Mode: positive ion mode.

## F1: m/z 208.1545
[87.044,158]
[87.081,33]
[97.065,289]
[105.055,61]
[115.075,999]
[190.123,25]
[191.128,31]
C9H22NO4+; most likely C9H18O4 as [M+NH4]+. No structure assigned. Estimated probability 0.94. It comes off at 3.3 min.
Assigned peaks: 87.044 C4H7O2+ (loss of C5H15NO2); 97.065 C6H9O+ (loss of C3H13NO3); 105.055 C4H9O3+ (loss of C5H13NO); 115.075 C6H11O2+ (loss of C3H11NO2)

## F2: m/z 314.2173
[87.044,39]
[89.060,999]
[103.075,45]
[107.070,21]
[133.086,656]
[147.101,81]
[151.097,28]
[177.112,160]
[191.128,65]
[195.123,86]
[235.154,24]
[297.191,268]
C13H32NO7+; most likely C13H28O7 as [M+NH4]+. No structure assigned. Estimated probability 1.00. It comes off at 3.5 min.
Assigned peaks: 89.060 C4H9O2+; 103.075 C5H11O2+; 133.086 C6H13O3+ (loss of C7H19NO4); 147.101 C7H15O3+ (loss of C6H17NO4); 195.123 C8H19O5+ (loss of C5H13NO2); 297.191 C13H29O7+ (loss of NH3)
Chance of each structure for C13H28O7 [M+NH4]+: hexaethylene glycol monomethyl ether, COCCOCCOCCOCCOCCOCCO: 0.30; OCCCOCCOCCOCCOCCOCCO: 0.25; CC(O)COCCOCCOCCOCCOCCO: 0.07; something else: 0.38

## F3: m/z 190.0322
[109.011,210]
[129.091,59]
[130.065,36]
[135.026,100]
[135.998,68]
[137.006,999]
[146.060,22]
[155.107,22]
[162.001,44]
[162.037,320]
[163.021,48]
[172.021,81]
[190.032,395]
Composition C10H8NOS+; not identified further. Estimated probability 0.99. It comes off at 3.8 min.
Assigned peaks: 109.011 C6H5S+ (loss of C4H3NO); 135.026 C8H7S+ (loss of C2HNO); 137.006 C7H5OS+ (loss of C3H3N); 162.037 C9H8NS+ (loss of CO); 163.021 C9H7OS+ (loss of HCN); 172.021 C10H6NS+ (loss of H2O); 190.032 C10H8NOS+ (precursor)

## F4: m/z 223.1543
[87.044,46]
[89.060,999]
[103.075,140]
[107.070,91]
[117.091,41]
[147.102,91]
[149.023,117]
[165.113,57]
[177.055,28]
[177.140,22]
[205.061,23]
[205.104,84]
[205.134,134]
C10H23O5+; most likely C10H22O5 as [M+H]+. No structure assigned. Estimated probability 1.00. It comes off at 3.2 min.
Assigned peaks: 87.044 C4H7O2+ (loss of C6H16O3); 89.060 C4H9O2+ (loss of C6H14O3); 103.075 C5H11O2+ (loss of C5H12O3); 107.070 C4H11O3+ (loss of C6H12O2); 117.091 C6H13O2+ (loss of C4H10O3); 147.102 C7H15O3+ (loss of C3H8O2); 165.113 C7H17O4+ (loss of C3H6O)
Chance of each structure for C10H22O5 [M+H]+: CC(O)COC(C)COCCOCCO (in silico): 0.16; 2-[2-[2-(2-hydroxyethoxy)ethoxy]propoxy]propan-1-ol, CC(CO)OCC(C)OCCOCCO: 0.08; CC(CO)OC(C)COCCOCCO (in silico): 0.03; something else: 0.73

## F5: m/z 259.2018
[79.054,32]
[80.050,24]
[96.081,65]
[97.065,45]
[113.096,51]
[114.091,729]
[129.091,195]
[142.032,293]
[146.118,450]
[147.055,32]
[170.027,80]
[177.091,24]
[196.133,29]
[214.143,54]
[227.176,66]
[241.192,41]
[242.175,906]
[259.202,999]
C13H27N2O3+; most likely C13H26N2O3 as [M+H]+. No structure assigned. Estimated probability 0.99. It comes off at 3.5 min.
Assigned peaks: 96.081 C6H10N+ (loss of C7H17NO3); 97.065 C6H9O+ (loss of C7H18N2O2); 113.096 C7H13O+ (loss of C6H14N2O2); 114.091 C6H12NO+ (loss of C7H15NO2); 129.091 C7H13O2+ (loss of C6H14N2O); 146.118 C7H16NO2+ (loss of C6H11NO); 214.143 C11H20NO3+ (loss of C2H7N); 227.176 C12H23N2O2+ (loss of CH4O); 242.175 C13H24NO3+ (loss of NH3); 259.202 C13H27N2O3+ (precursor)
Chance of each structure for C13H26N2O3 [M+H]+: methyl 6-(6-aminohexanoylamino)hexanoate, COC(=O)CCCCCNC(=O)CCCCCN (in silico): 0.12; something else: 0.88

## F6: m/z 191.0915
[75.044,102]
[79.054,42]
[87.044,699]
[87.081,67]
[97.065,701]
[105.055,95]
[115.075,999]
C8H15O5+; most likely C8H14O5 as [M+H]+. No structure assigned. Estimated probability 0.88. It comes off at 3.3 min.
Assigned peaks: 75.044 C3H7O2+ (loss of C5H8O3); 79.054 C6H7+ (loss of C2H8O5); 87.044 C4H7O2+ (loss of C4H8O3); 87.081 C5H11O+ (loss of C3H4O4); 97.065 C6H9O+ (loss of C2H6O4); 105.055 C4H9O3+ (loss of C4H6O2); 115.075 C6H11O2+ (loss of C2H4O3)
Chance of each structure for C8H14O5 [M+H]+: CC(O)CC(=O)OC(C)CC(=O)O: 0.14; something else: 0.86

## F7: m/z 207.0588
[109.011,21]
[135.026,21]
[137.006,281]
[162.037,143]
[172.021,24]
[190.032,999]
Composition C10H11N2OS+; not identified further. Estimated probability 1.00. It comes off at 3.8 min.
Assigned peaks: 137.006 C7H5OS+ (loss of C3H6N2); 162.037 C9H8NS+ (loss of CH3NO); 190.032 C10H8NOS+ (loss of NH3)

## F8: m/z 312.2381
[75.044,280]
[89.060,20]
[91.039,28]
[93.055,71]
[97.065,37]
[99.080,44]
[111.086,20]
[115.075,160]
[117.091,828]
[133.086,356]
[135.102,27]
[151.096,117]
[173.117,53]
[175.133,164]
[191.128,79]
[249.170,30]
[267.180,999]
C14H34NO6+; most likely C14H30O6 as [M+NH4]+. No structure assigned. Estimated probability 0.95. It comes off at 3.7 min.
Assigned peaks: 75.044 C3H7O2+; 93.055 C3H9O3+; 99.080 C6H11O+; 115.075 C6H11O2+ (loss of C8H23NO4); 117.091 C6H13O2+ (loss of C8H21NO4); 133.086 C6H13O3+ (loss of C8H21NO3); 151.096 C6H15O4+ (loss of C8H19NO2); 267.180 C12H27O6+ (loss of C2H7N)

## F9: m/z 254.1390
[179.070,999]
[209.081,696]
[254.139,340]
Composition C13H20NO4+; not identified further. Estimated probability 0.97. It comes off at 3.2 min.
Assigned peaks: 179.070 C10H11O3+ (loss of C3H9NO); 209.081 C11H13O4+ (loss of C2H7N); 254.139 C13H20NO4+ (precursor)

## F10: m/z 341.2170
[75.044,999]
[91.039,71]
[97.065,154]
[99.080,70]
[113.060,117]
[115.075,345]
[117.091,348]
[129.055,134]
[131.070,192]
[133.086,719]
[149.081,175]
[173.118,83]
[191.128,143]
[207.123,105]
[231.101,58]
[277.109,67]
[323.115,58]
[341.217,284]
C15H33O8+; most likely C15H32O8 as [M+H]+. No structure assigned. Estimated probability 0.95. It comes off at 3.7 min.
Assigned peaks: 75.044 C3H7O2+; 91.039 C3H7O3+; 97.065 C6H9O+; 99.080 C6H11O+; 113.060 C6H9O2+; 115.075 C6H11O2+; 117.091 C6H13O2+; 129.055 C6H9O3+; 131.070 C6H11O3+; 133.086 C6H13O3+; 149.081 C6H13O4+ (loss of C9H20O4); 173.118 C9H17O3+ (loss of C6H16O5); 191.128 C9H19O4+ (loss of C6H14O4); 207.123 C9H19O5+ (loss of C6H14O3); 341.217 C15H33O8+ (precursor)

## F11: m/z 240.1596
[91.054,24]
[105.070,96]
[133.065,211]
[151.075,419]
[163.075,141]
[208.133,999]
C13H22NO3+; most likely C13H21NO3 as [M+H]+. No structure assigned. Estimated probability 0.97. It comes off at 3.4 min.
Assigned peaks: 105.070 C8H9+ (loss of C5H13NO3); 151.075 C9H11O2+ (loss of C4H11NO); 163.075 C10H11O2+ (loss of C3H11NO); 208.133 C12H18NO2+ (loss of CH4O)

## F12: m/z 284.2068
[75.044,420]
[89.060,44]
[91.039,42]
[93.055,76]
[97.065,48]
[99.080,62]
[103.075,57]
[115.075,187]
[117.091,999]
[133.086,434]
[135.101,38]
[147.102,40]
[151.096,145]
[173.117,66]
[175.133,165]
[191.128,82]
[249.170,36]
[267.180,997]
C12H30NO6+; most likely C12H26O6 as [M+NH4]+. No structure assigned. Estimated probability 0.99. It comes off at 3.7 min.
Assigned peaks: 75.044 C3H7O2+; 89.060 C4H9O2+ (loss of C8H21NO4); 91.039 C3H7O3+ (loss of C9H23NO3); 93.055 C3H9O3+ (loss of C9H21NO3); 97.065 C6H9O+ (loss of C6H21NO5); 99.080 C6H11O+ (loss of C6H19NO5); 103.075 C5H11O2+ (loss of C7H19NO4); 115.075 C6H11O2+ (loss of C6H19NO4); 117.091 C6H13O2+ (loss of C6H17NO4); 133.086 C6H13O3+ (loss of C6H17NO3); 151.096 C6H15O4+ (loss of C6H15NO2); 173.117 C9H17O3+ (loss of C3H13NO3); 175.133 C9H19O3+ (loss of C3H11NO3); 191.128 C9H19O4+ (loss of C3H11NO2); 267.180 C12H27O6+ (loss of NH3)
Chance of each structure for C12H26O6 [M+NH4]+: CC(CO)OCC(C)OCC(C)OCC(O)CO: 0.09; OCCCOCCCOCCCOCC(O)CO (in silico): 0.09; 3-[2-[2-(2-hydroxypropoxy)propoxy]propoxy]propane-1,2-diol, CC(O)COC(C)COC(C)COCC(O)CO: 0.08; 3-[2,3-bis(3-hydroxypropoxy)propoxy]propan-1-ol, OCCCOCC(COCCCO)OCCCO: 0.03; something else: 0.71

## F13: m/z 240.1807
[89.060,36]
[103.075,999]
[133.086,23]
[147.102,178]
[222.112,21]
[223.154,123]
C10H22O5, seen as [M+NH4]+; assigned to Tetraglyme, COCCOCCOCCOCCOC. Likely class: Organooxygen compounds. Estimated probability 0.97. It comes off at 3.8 min.
Assigned peaks: 103.075 C5H11O2+ (piece *CCOCCOC); 147.102 C7H15O3+ (piece *CCOCCOCCOC); 223.154 C10H23O5+ (loss of NH3)
Chance of each structure for C10H22O5 [M+NH4]+: Tetraglyme, COCCOCCOCCOCCOC: 0.97; something else: 0.03

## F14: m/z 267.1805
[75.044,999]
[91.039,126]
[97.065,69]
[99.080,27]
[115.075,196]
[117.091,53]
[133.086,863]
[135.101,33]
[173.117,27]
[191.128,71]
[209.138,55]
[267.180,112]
Composition C12H27O6+; not identified further. Estimated probability 1.00. It comes off at 3.8 min.
Assigned peaks: 75.044 C3H7O2+ (loss of C9H20O4); 91.039 C3H7O3+ (loss of C9H20O3); 97.065 C6H9O+ (loss of C6H18O5); 115.075 C6H11O2+ (loss of C6H16O4); 117.091 C6H13O2+ (loss of C6H14O4); 133.086 C6H13O3+ (loss of C6H14O3); 191.128 C9H19O4+ (loss of C3H8O2); 209.138 C9H21O5+ (loss of C3H6O); 267.180 C12H27O6+ (precursor)

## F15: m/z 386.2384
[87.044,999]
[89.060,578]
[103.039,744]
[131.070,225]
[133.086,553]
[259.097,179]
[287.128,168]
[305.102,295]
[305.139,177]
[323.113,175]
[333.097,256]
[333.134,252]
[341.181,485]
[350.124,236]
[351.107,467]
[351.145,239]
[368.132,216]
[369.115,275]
C16H36NO9+; most likely C16H32O9 as [M+NH4]+. No structure assigned. Estimated probability 0.98. It comes off at 3.4 min.
Assigned peaks: 87.044 C4H7O2+; 89.060 C4H9O2+; 103.039 C4H7O3+; 131.070 C6H11O3+; 133.086 C6H13O3+; 341.181 C14H29O9+ (loss of C2H7N)
Chance of each structure for C16H32O9 [M+NH4]+: CCOC(=O)COCCOCCOCCOCCOCCOCCO: 0.13; something else: 0.87

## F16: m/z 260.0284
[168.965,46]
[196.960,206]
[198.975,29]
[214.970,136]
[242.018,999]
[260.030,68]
C10H15BrNO2+; most likely C10H14BrNO2 as [M+H]+. No structure assigned. Likely class: Benzene and substituted derivatives. Estimated probability 1.00. It comes off at 3.2 min.
Assigned peaks: 168.965 C7H6Br+ (loss of C3H9NO2); 196.960 C8H6BrO+ (loss of C2H9NO); 214.970 C8H8BrO2+ (loss of C2H7N); 242.018 C10H13BrNO+ (loss of H2O); 260.030 C10H15BrNO2+ (precursor)
Chance of each structure for C10H14BrNO2 [M+H]+: CN(C)Cc1cc(Br)cc(CO)c1O (in silico): 0.14; something else: 0.86

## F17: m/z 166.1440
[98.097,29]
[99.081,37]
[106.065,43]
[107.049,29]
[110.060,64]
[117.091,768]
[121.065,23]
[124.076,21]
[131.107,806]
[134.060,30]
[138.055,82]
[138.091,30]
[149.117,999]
C7H20NO3+; most likely C7H16O3 as [M+NH4]+. No structure assigned. Estimated probability 0.95. It comes off at 3.2 min.
Assigned peaks: 117.091 C6H13O2+ (loss of CH7NO); 131.107 C7H15O2+ (loss of H2O + NH3); 149.117 C7H17O3+ (loss of NH3)

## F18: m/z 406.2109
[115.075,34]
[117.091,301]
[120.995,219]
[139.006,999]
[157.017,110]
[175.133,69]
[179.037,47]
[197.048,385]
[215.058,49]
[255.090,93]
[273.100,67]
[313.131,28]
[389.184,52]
C15H36NO9S+; most likely C15H32O9S as [M+NH4]+. No structure assigned. Estimated probability 0.96. It comes off at 3.8 min.
Assigned peaks: 117.091 C6H13O2+; 120.995 C3H5O3S+; 139.006 C3H7O4S+; 157.017 C3H9O5S+; 175.133 C9H19O3+; 179.037 C6H11O4S+; 197.048 C6H13O5S+; 215.058 C6H15O6S+ (loss of C9H21NO3); 273.100 C9H21O7S+ (loss of C6H15NO2); 389.184 C15H33O9S+ (loss of NH3)
Chance of each structure for C15H32O9S [M+NH4]+: CC(CO)OCC(C)OCC(C)OCC(C)OCC(O)CS(=O)(=O)O (in silico): 0.06; CC(O)COC(C)COC(C)COC(C)COCC(O)CS(=O)(=O)O (in silico): 0.04; something else: 0.90

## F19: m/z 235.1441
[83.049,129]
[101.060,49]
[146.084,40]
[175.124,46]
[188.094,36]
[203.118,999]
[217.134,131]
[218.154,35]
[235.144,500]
C13H19N2O2+; most likely C13H18N2O2 as [M+H]+. No structure assigned. Estimated probability 0.72. It comes off at 3.7 min.
Assigned peaks: 83.049 C5H7O+ (loss of C8H12N2O); 101.060 C5H9O2+ (loss of C8H10N2); 175.124 C11H15N2+ (loss of C2H4O2); 203.118 C12H15N2O+ (loss of CH4O); 217.134 C13H17N2O+ (loss of H2O); 235.144 C13H19N2O2+ (precursor)

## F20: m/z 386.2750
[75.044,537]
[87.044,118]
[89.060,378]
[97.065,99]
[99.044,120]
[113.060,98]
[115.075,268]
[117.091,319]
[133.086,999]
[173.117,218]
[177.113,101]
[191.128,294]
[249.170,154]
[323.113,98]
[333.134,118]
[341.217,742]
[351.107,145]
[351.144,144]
C17H40NO8+; most likely C17H36O8 as [M+NH4]+. No structure assigned. Estimated probability 0.97. It comes off at 3.8 min.
Assigned peaks: 75.044 C3H7O2+; 87.044 C4H7O2+; 89.060 C4H9O2+; 97.065 C6H9O+; 99.044 C5H7O2+; 113.060 C6H9O2+; 115.075 C6H11O2+; 117.091 C6H13O2+; 133.086 C6H13O3+; 173.117 C9H17O3+; 177.113 C8H17O4+; 191.128 C9H19O4+ (loss of C8H21NO4); 341.217 C15H33O8+ (loss of C2H7N)

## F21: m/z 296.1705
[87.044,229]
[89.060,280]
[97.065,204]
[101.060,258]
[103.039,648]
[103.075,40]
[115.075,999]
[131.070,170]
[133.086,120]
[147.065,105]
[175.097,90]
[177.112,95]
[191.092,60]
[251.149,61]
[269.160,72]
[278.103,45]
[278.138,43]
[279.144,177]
C12H26NO7+; most likely C12H22O7 as [M+NH4]+. No structure assigned. Estimated probability 0.97. It comes off at 3.7 min.
Assigned peaks: 87.044 C4H7O2+; 89.060 C4H9O2+; 97.065 C6H9O+ (loss of C6H17NO6); 101.060 C5H9O2+ (loss of C7H17NO5); 103.039 C4H7O3+ (loss of C8H19NO4); 103.075 C5H11O2+ (loss of C7H15NO5); 115.075 C6H11O2+ (loss of C6H15NO5); 131.070 C6H11O3+ (loss of C6H15NO4); 133.086 C6H13O3+ (loss of C6H13NO4); 147.065 C6H11O4+ (loss of C6H15NO3); 175.097 C8H15O4+ (loss of C4H11NO3); 177.112 C8H17O4+ (loss of C4H9NO3); 191.092 C8H15O5+ (loss of C4H11NO2); 251.149 C11H23O6+ (loss of CH3NO); 269.160 C11H25O7+ (loss of HCN); 279.144 C12H23O7+ (loss of NH3)
Chance of each structure for C12H22O7 [M+NH4]+: C=COCCOCCOCCOCCOCC(=O)O: 0.14; 1,4,7,10,13,16-hexaoxacyclooctadecan-2-one, O=C1COCCOCCOCCOCCOCCO1: 0.08; something else: 0.78

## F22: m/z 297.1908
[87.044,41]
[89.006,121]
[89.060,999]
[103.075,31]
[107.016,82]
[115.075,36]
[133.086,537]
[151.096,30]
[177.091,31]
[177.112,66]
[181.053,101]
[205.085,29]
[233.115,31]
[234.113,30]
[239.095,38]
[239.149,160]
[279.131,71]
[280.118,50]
C13H29O7+; most likely C13H28O7 as [M+H]+. No structure assigned. Estimated probability 0.97. It comes off at 3.4 min.
Assigned peaks: 87.044 C4H7O2+; 89.060 C4H9O2+; 133.086 C6H13O3+ (loss of C7H16O4); 177.112 C8H17O4+ (loss of C5H12O3); 239.149 C10H23O6+ (loss of C3H6O)

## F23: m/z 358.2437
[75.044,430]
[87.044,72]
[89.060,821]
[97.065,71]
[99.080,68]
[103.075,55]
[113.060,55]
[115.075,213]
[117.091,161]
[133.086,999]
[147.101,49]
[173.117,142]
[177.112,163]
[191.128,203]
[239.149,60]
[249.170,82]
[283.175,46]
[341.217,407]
C15H36NO8+; most likely C15H32O8 as [M+NH4]+. No structure assigned. Likely class: Organooxygen compounds. Estimated probability 0.95. It comes off at 3.8 min.
Assigned peaks: 75.044 C3H7O2+; 87.044 C4H7O2+; 89.060 C4H9O2+; 97.065 C6H9O+; 99.080 C6H11O+; 103.075 C5H11O2+; 113.060 C6H9O2+; 115.075 C6H11O2+; 117.091 C6H13O2+; 133.086 C6H13O3+; 147.101 C7H15O3+; 173.117 C9H17O3+ (loss of C6H19NO5); 177.112 C8H17O4+ (loss of C7H19NO4); 191.128 C9H19O4+ (loss of C6H17NO4); 239.149 C10H23O6+ (loss of C5H13NO2); 249.170 C12H25O5+ (loss of C3H11NO3); 283.175 C12H27O7+ (loss of C3H9NO); 341.217 C15H33O8+ (loss of NH3)
Chance of each structure for C15H32O8 [M+NH4]+: COCCOCCOCCOCCOCCOCCOCCO: 0.30; OCCCOCCOCCOCCOCCOCCOCCO: 0.19; CC(O)COCCOCCOCCOCCOCCOCCO: 0.17; CC(CO)OCCOCCOCCOCCOCCOCCO (in silico): 0.03; something else: 0.31

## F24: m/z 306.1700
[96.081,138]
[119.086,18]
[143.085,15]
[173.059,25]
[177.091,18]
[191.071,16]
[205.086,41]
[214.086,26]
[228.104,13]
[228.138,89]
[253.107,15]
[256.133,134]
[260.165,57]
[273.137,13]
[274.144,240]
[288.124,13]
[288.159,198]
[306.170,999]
C17H24NO4+; most likely C17H23NO4 as [M+H]+. No structure assigned. Estimated probability 0.89. It comes off at 3.8 min.
Assigned peaks: 96.081 C6H10N+; 119.086 C9H11+ (loss of C8H13NO4); 143.085 C11H11+ (loss of C6H13NO4); 173.059 C11H9O2+ (loss of C6H15NO2); 177.091 C11H13O2+ (loss of C6H11NO2); 191.071 C11H11O3+ (loss of C6H13NO); 205.086 C12H13O3+ (loss of C5H11NO); 228.138 C15H18NO+ (loss of C2H6O3); 256.133 C16H18NO2+ (loss of CH6O2); 260.165 C16H22NO2+ (loss of CH2O2); 274.144 C16H20NO3+ (loss of CH4O); 288.159 C17H22NO3+ (loss of H2O); 306.170 C17H24NO4+ (precursor)

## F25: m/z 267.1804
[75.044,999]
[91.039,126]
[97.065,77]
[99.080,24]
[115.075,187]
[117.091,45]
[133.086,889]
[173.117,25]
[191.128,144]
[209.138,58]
Composition C12H27O6+; not identified further. Estimated probability 1.00. It comes off at 3.5 min.
Assigned peaks: 75.044 C3H7O2+ (loss of C9H20O4); 91.039 C3H7O3+ (loss of C9H20O3); 97.065 C6H9O+ (loss of C6H18O5); 115.075 C6H11O2+ (loss of C6H16O4); 117.091 C6H13O2+ (loss of C6H14O4); 133.086 C6H13O3+ (loss of C6H14O3); 191.128 C9H19O4+ (loss of C3H8O2); 209.138 C9H21O5+ (loss of C3H6O)

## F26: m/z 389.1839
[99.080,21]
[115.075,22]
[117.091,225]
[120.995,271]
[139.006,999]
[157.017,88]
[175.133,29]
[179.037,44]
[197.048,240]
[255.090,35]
C15H33O9S+; most likely C15H32O9S as [M+H]+. No structure assigned. Estimated probability 0.95. It comes off at 3.9 min.
Assigned peaks: 117.091 C6H13O2+; 120.995 C3H5O3S+; 139.006 C3H7O4S+; 157.017 C3H9O5S+; 179.037 C6H11O4S+; 197.048 C6H13O5S+ (loss of C9H20O4)

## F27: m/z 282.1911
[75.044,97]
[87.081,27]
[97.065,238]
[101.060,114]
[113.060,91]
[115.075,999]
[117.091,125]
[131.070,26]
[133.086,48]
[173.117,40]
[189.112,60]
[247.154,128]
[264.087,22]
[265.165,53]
C12H28NO6+; most likely C12H24O6 as [M+NH4]+. No structure assigned. Estimated probability 0.99. It comes off at 3.5 min.
Assigned peaks: 75.044 C3H7O2+; 97.065 C6H9O+ (loss of C6H19NO5); 101.060 C5H9O2+ (loss of C7H19NO4); 113.060 C6H9O2+ (loss of C6H19NO4); 115.075 C6H11O2+ (loss of C6H17NO4); 117.091 C6H13O2+ (loss of C6H15NO4); 133.086 C6H13O3+ (loss of C6H15NO3); 173.117 C9H17O3+ (loss of C3H11NO3); 189.112 C9H17O4+ (loss of C3H11NO2); 247.154 C12H23O5+ (loss of H2O + NH3); 265.165 C12H25O6+ (loss of NH3)

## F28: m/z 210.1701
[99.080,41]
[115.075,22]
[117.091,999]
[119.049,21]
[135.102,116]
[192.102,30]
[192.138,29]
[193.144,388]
C9H24NO4+; most likely C9H20O4 as [M+NH4]+. No structure assigned. Likely class: Organooxygen compounds. Estimated probability 0.99. It comes off at 3.3 min.
Assigned peaks: 99.080 C6H11O+ (loss of C3H13NO3); 117.091 C6H13O2+ (loss of C3H11NO2); 135.102 C6H15O3+ (loss of C3H9NO); 193.144 C9H21O4+ (loss of NH3)
Chance of each structure for C9H20O4 [M+NH4]+: 1-[2-(2-hydroxypropoxy)propoxy]propan-2-ol, CC(O)COCC(C)OCC(C)O: 0.12; 3-[3-(3-hydroxypropoxy)propoxy]propan-1-ol, OCCCOCCCOCCCO: 0.08; something else: 0.80

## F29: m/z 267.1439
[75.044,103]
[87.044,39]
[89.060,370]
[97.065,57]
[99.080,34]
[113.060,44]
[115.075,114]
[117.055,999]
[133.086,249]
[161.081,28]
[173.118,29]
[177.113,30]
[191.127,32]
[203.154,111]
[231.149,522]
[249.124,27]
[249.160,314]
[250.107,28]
C11H23O7+; most likely C11H22O7 as [M+H]+. No structure assigned. Likely class: Carboxylic acids and derivatives. Estimated probability 0.96. It comes off at 3.4 min.
Assigned peaks: 75.044 C3H7O2+ (loss of C8H16O5); 89.060 C4H9O2+ (loss of C7H14O5); 97.065 C6H9O+ (loss of C5H14O6); 113.060 C6H9O2+ (loss of C5H14O5); 115.075 C6H11O2+ (loss of C5H12O5); 117.055 C5H9O3+ (loss of C6H14O4); 133.086 C6H13O3+ (loss of C5H10O4)

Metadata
Source given for the study: environmental samples
Acquired on: Q Exactive
Preparation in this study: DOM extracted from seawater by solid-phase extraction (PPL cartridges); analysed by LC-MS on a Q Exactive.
Setting: coral reef
Method: Q Exactive LC-MS
Extract: solid-phase extraction (PPL)
Material: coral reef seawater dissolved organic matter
Title: DOM - Curacao Coral Reef
